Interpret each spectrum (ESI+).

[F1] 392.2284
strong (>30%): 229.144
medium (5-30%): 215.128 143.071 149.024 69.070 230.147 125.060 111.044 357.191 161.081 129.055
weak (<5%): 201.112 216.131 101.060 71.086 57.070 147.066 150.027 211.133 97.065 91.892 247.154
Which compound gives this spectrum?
Ion C18H34NO8+, likely [M+NH4]+ of C18H30O8; structure open. Likely class: Carboxylic acids and derivatives. Confidence 0.98. Elutes at 229 s.
Fragment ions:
  m/z 69.070 C5H9+
  m/z 111.044 C6H7O2+
  m/z 125.060 C7H9O2+
  m/z 129.055 C6H9O3+
  m/z 143.071 C7H11O3+
  m/z 149.024 C8H5O3+
  m/z 161.081 C7H13O4+
  m/z 201.112 C10H17O4+
  m/z 215.128 C11H19O4+
  m/z 229.144 C12H21O4+
  m/z 357.191 C18H29O7+ loss of H2O + NH3
Candidates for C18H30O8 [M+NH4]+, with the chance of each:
  CC(C)(COC(=O)CCCCCC(=O)O)COC(=O)CCCCC(=O)O (in silico), p=17%
  CC(CCOC(=O)CCCCC(=O)O)CCOC(=O)CCCCC(=O)O, p=3%
  not listed, p=80%

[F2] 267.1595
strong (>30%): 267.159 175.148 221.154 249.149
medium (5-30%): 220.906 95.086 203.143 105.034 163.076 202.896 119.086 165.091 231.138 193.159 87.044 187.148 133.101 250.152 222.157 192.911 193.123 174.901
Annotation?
The ion is C15H23O4+. Confidence 1.00. Elutes at 233 s.
Fragment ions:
  m/z 87.044 C4H7O2+
  m/z 95.086 C7H11+
  m/z 105.034 C7H5O+
  m/z 119.086 C9H11+
  m/z 133.101 C10H13+
  m/z 163.076 C10H11O2+
  m/z 165.091 C10H13O2+
  m/z 175.148 C13H19+ loss of C2H4O4
  m/z 187.148 C14H19+ loss of CH4O4
  m/z 193.123 C12H17O2+ loss of C3H6O2
  m/z 193.159 C13H21O+ loss of C2H2O3
  m/z 203.143 C14H19O+ loss of CH2O2 + H2O
  m/z 221.154 C14H21O2+ loss of CH2O2
  m/z 231.138 C15H19O2+ loss of 2 H2O
  m/z 249.149 C15H21O3+ loss of H2O
  m/z 267.159 C15H23O4+ precursor

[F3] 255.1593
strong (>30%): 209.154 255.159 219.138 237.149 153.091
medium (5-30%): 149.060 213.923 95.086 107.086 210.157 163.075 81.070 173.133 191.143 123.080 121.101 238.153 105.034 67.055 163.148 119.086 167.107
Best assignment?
Ion C14H23O4+, likely [M+H]+ of C14H22O4; structure open. Confidence 0.96. Elutes at 234 s.
Fragment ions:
  m/z 67.055 C5H7+
  m/z 81.070 C6H9+
  m/z 95.086 C7H11+
  m/z 105.034 C7H5O+
  m/z 107.086 C8H11+
  m/z 119.086 C9H11+
  m/z 121.101 C9H13+
  m/z 123.080 C8H11O+
  m/z 153.091 C9H13O2+
  m/z 163.148 C12H19+ loss of C2H4O4
  m/z 167.107 C10H15O2+ loss of C4H8O2
  m/z 173.133 C13H17+ loss of CH6O4
  m/z 191.143 C13H19O+ loss of CH2O2 + H2O
  m/z 209.154 C13H21O2+ loss of CH2O2
  m/z 219.138 C14H19O2+ loss of 2 H2O
  m/z 237.149 C14H21O3+ loss of H2O
  m/z 255.159 C14H23O4+ precursor
Candidates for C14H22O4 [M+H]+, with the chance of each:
  4-methyl-2-octyl-5-oxo-2H-furan-3-carboxylic acid, CCCCCCCCC1OC(=O)C(C)=C1C(=O)O, p=19%
  not listed, p=81%

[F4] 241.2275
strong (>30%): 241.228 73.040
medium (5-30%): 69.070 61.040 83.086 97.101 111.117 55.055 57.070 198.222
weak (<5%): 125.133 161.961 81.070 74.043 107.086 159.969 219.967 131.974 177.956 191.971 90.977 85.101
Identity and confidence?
Ion C14H29N2O+, likely [M+H]+ of C14H28N2O; structure open. Confidence 0.87. Elutes at 238 s.
Fragment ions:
  m/z 55.055 C4H7+
  m/z 57.070 C4H9+
  m/z 69.070 C5H9+
  m/z 73.040 C2H5N2O+
  m/z 81.070 C6H9+
  m/z 83.086 C6H11+
  m/z 97.101 C7H13+
  m/z 111.117 C8H15+
  m/z 125.133 C9H17+
  m/z 198.222 C13H28N+ loss of HNCO
  m/z 241.228 C14H29N2O+ precursor
Candidates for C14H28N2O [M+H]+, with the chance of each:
  4-undecylimidazolidin-2-one, CCCCCCCCCCCC1CNC(=O)N1, p=8%
  5,5-dipentyl-1,3-diazinan-2-one, CCCCCC1(CCCCC)CNC(=O)NC1, p=7%
  4,5,6-tri(propan-2-yl)-1,3-diazepan-2-one, CC(C)C1CNC(=O)NC(C(C)C)C1C(C)C, p=4%
  CCCCCC1(CCCCC)CCNC(=O)N1 (in silico), p=3%
  not listed, p=78%

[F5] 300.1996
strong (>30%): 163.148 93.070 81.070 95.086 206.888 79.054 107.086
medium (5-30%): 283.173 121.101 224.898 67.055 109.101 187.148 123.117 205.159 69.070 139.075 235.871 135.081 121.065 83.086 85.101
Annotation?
The ion is C16H30NO2S+. Confidence 0.93. Elutes at 239 s.
Fragment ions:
  m/z 67.055 C5H7+
  m/z 69.070 C5H9+
  m/z 79.054 C6H7+
  m/z 81.070 C6H9+
  m/z 83.086 C6H11+
  m/z 85.101 C6H13+
  m/z 93.070 C7H9+
  m/z 95.086 C7H11+
  m/z 107.086 C8H11+
  m/z 109.101 C8H13+
  m/z 121.065 C8H9O+
  m/z 121.101 C9H13+
  m/z 123.117 C9H15+
  m/z 135.081 C9H11O+
  m/z 139.075 C8H11O2+
  m/z 163.148 C12H19+
  m/z 187.148 C14H19+
  m/z 205.159 C14H21O+ loss of C2H9NOS
  m/z 283.173 C16H27O2S+ loss of NH3

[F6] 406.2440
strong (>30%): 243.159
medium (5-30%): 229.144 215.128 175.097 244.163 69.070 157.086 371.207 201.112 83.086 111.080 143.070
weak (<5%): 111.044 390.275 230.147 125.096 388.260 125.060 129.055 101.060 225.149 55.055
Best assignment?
Ion C19H36NO8+, likely [M+NH4]+ of C19H32O8; structure open. Likely class: Carboxylic acids and derivatives. Confidence 0.96. Elutes at 241 s.
Fragment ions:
  m/z 69.070 C5H9+
  m/z 83.086 C6H11+
  m/z 111.044 C6H7O2+
  m/z 111.080 C7H11O+
  m/z 143.070 C7H11O3+
  m/z 157.086 C8H13O3+
  m/z 175.097 C8H15O4+
  m/z 201.112 C10H17O4+
  m/z 215.128 C11H19O4+
  m/z 229.144 C12H21O4+
  m/z 243.159 C13H23O4+
  m/z 371.207 C19H31O7+ loss of H2O + NH3

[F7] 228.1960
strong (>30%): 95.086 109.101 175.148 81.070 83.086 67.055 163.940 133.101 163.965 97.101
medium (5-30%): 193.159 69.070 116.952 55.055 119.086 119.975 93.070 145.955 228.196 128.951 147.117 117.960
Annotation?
The ion is C13H26NO2+. Confidence 1.00. Elutes at 242 s.
Fragment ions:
  m/z 55.055 C4H7+
  m/z 67.055 C5H7+
  m/z 69.070 C5H9+
  m/z 81.070 C6H9+
  m/z 83.086 C6H11+
  m/z 93.070 C7H9+
  m/z 95.086 C7H11+
  m/z 97.101 C7H13+
  m/z 109.101 C8H13+
  m/z 119.086 C9H11+
  m/z 133.101 C10H13+ loss of C3H13NO2
  m/z 147.117 C11H15+ loss of C2H11NO2
  m/z 175.148 C13H19+ loss of 2 H2O + NH3
  m/z 193.159 C13H21O+ loss of H2O + NH3
  m/z 228.196 C13H26NO2+ precursor

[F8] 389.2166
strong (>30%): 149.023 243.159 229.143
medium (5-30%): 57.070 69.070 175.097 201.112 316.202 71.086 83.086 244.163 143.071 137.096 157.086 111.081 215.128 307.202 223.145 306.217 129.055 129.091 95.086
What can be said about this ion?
Ion C19H33O8+, likely [M+H]+ of C19H32O8; structure open. Likely class: Carboxylic acids and derivatives. Confidence 0.94. Elutes at 243 s.
Fragment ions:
  m/z 57.070 C4H9+
  m/z 69.070 C5H9+
  m/z 71.086 C5H11+
  m/z 83.086 C6H11+
  m/z 95.086 C7H11+
  m/z 111.081 C7H11O+
  m/z 129.055 C6H9O3+
  m/z 129.091 C7H13O2+
  m/z 137.096 C9H13O+
  m/z 143.071 C7H11O3+
  m/z 149.023 C8H5O3+
  m/z 157.086 C8H13O3+
  m/z 175.097 C8H15O4+
  m/z 201.112 C10H17O4+
  m/z 215.128 C11H19O4+
  m/z 229.143 C12H21O4+
  m/z 243.159 C13H23O4+

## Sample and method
Source: Mus musculus
Acquired on: Q Exactive
Study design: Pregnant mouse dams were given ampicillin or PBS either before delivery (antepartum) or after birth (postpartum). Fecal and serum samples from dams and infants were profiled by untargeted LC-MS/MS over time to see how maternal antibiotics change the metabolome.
Material: serum
Method: C18 positive mode DDA Q Exactive
Data set: Maternal Infant Mouse Antibiotics
Keywords: antibiotics, milk
